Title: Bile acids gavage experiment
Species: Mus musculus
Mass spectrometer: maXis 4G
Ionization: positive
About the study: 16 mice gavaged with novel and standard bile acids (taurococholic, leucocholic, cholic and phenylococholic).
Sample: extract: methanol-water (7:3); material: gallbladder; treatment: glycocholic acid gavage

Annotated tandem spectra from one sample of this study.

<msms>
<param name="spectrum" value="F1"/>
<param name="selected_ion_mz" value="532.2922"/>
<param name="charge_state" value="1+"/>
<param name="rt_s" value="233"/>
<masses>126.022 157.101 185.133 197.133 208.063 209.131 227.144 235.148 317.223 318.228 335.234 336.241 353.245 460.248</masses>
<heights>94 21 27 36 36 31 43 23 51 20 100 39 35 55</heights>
<annotation>"C2H8NO3S+" "C12H13+" "C14H17+" "" "C7H14NO4S+" "C16H17+" "C16H19O+" "C18H19+" "" "" "C24H31O+" "" "C24H33O2+" ""</annotation>
</msms>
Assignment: Ion C26H46NO8S+, likely [M+H]+ of C26H45NO8S; structure open.
Structure candidates for C26H45NO8S [M+H]+, most likely first: CC(CCC(=O)NCCS(=O)(=O)O)C1CCC2(O)C3C(O)CC4CC(O)CC(O)C4(C)C3CCC12C: 4% | CC(CCC(=O)NCCS(=O)(=O)O)C1CCC2C3C(O)C(O)C4CC(O)CCC4(C)C3CC(O)C12C (in silico): 3% | CC(CCC(=O)NCCS(=O)(=O)O)C1CCC2C3C(O)CC4CC(O)CC(O)C4(C)C3CC(O)C12C (in silico): 3% | not listed: 90%

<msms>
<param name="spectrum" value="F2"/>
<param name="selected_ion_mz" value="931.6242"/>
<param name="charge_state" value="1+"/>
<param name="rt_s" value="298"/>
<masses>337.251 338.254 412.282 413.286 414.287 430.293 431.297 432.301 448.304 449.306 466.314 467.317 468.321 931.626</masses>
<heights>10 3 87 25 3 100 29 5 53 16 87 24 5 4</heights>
<annotation>"C24H33O+" "" "C26H38NO3+" "" "" "C26H40NO4+" "" "" "C26H42NO5+" "" "C26H44NO6+" "" "" "precursor"</annotation>
</msms>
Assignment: Ion formula C52H87N2O12+; adduct and structure open.

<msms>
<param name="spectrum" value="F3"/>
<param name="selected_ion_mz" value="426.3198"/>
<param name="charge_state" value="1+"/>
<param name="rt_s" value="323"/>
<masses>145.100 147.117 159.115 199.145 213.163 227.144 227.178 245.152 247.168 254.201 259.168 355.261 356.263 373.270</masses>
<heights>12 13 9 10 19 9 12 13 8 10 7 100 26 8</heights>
<annotation>"C11H13+" "C11H15+" "" "" "C16H21+" "" "C17H23+" "" "" "" "" "C24H35O2+" "" ""</annotation>
</msms>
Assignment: Level 2: cholic acid | C24H40O5 | [M+NH4]+ | CC(CCC(=O)O)C1CCC2C3C(O)CC4CC(O)CCC4(C)C3CC(O)C12C

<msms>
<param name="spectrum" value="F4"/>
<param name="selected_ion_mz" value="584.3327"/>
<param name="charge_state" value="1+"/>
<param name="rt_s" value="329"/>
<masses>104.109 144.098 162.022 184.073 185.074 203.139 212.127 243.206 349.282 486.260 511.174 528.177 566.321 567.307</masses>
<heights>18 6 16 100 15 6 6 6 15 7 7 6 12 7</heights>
<annotation>"" "" "" "" "" "" "C11H18NO3+" "" "" "C24H41NO7P+" "" "" "C30H49NO7P+" "C30H48O8P+"</annotation>
</msms>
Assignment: Ion formula C30H51NO8P+; adduct and structure open.

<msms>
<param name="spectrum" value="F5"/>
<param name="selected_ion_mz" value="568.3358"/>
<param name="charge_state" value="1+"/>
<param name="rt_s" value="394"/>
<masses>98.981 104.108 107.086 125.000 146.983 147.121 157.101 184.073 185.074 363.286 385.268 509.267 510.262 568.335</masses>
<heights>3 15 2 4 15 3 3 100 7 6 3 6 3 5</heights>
<annotation>"" "" "" "" "C4H4O4P+" "" "" "" "" "" "" "C27H42O7P+" "" "precursor"</annotation>
</msms>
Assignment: Ion formula C30H51NO7P+; adduct and structure open. Class: Glycerophospholipids.

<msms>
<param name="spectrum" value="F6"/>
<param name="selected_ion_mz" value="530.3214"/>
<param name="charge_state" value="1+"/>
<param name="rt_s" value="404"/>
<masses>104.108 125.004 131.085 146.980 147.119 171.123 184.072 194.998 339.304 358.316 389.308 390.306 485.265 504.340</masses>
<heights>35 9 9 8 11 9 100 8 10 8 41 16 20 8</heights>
<annotation>"" "" "C10H11+" "" "" "" "" "" "C25H39+" "" "" "" "C25H42O7P+" ""</annotation>
</msms>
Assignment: Ion formula C27H49NO7P+; adduct and structure open.

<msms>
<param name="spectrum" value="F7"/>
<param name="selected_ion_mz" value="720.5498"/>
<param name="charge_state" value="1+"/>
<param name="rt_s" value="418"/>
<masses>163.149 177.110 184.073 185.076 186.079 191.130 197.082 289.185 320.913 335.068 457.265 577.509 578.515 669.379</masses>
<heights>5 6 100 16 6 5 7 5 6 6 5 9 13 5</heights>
<annotation>"" "" "" "" "" "" "" "" "" "" "" "" "C36H68NO4+" ""</annotation>
</msms>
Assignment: phosphatidylcholine; PC 31:0; C39H78NO8P; [M+H]+.

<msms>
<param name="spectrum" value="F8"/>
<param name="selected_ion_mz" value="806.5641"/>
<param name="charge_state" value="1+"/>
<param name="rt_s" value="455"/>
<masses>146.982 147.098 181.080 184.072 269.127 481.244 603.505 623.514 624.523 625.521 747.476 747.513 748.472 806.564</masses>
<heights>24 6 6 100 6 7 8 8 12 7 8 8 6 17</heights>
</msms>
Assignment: Lipid PC 38:6 (C46H80NO8P, [M+H]+); chains and positions are not fixed.

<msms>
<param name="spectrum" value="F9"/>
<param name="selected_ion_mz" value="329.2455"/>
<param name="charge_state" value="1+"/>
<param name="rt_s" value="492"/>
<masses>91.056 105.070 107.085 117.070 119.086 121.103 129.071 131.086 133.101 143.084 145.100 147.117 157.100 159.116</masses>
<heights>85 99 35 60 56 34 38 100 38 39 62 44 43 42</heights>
<annotation>"" "C8H9+" "C8H11+" "C9H9+" "" "" "" "C10H11+" "C10H13+" "C11H11+" "C11H13+" "C11H15+" "C12H13+" "C12H15+"</annotation>
</msms>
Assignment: Ion formula C22H33O2+; adduct and structure open.

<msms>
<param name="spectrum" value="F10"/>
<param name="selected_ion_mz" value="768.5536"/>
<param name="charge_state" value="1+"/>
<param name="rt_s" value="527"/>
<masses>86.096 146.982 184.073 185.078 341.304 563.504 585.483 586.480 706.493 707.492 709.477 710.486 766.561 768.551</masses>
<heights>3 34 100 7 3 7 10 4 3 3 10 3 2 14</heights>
<annotation>"" "" "" "" "" "C36H67O4+" "" "" "" "" "C40H70O8P+" "" "" "precursor"</annotation>
</msms>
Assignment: Best ion formula, uncertain: C43H79NO8P+.

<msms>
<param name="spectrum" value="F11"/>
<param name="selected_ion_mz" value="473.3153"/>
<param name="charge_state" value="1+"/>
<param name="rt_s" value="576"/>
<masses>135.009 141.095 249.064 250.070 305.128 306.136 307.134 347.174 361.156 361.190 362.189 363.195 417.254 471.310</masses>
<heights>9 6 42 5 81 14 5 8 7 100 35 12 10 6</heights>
<annotation>"" "" "" "" "C17H22O3P+" "C17H23O3P+•" "" "C20H28O3P+" "" "C21H30O3P+" "" "" "C25H38O3P+" ""</annotation>
</msms>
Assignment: Ion C29H46O3P+, likely [M+H]+ of C29H45O3P; structure open.
Structure candidates for C29H45O3P [M+H]+, most likely first: CC(C)(C)c1ccc(OP(C)(=O)Oc2ccc(C(C)(C)C)cc2C(C)(C)C)c(C(C)(C)C)c1: 25% | bis(2,4-ditert-butylphenyl) methyl phosphite, COP(Oc1ccc(C(C)(C)C)cc1C(C)(C)C)Oc1ccc(C(C)(C)C)cc1C(C)(C)C: 14% | Cc1cc(C(C)(C)C)c(OP(O)Oc2ccc(C(C)(C)C)cc2C(C)(C)C)c(C(C)(C)C)c1: 11% | not listed: 50%

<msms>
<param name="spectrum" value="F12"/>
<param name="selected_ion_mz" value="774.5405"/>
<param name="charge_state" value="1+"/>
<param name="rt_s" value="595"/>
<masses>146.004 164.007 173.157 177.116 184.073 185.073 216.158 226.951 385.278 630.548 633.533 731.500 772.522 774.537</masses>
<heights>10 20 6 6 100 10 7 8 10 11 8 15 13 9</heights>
<annotation>"" "" "" "" "" "" "C11H22NO3+" "" "" "" "C40H74O3P+" "C43H72O7P+" "" "precursor"</annotation>
</msms>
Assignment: Best ion formula, uncertain: C45H77NO7P+.

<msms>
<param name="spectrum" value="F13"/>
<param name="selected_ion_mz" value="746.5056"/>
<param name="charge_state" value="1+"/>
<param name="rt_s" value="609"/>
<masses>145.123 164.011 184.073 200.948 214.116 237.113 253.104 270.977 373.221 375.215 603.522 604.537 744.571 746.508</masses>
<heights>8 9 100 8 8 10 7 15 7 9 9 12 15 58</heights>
<annotation>"" "C4H7NO4P+" "" "" "" "" "" "" "" "" "" "" "" "precursor"</annotation>
</msms>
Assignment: Level 4: C43H73NO7P+.
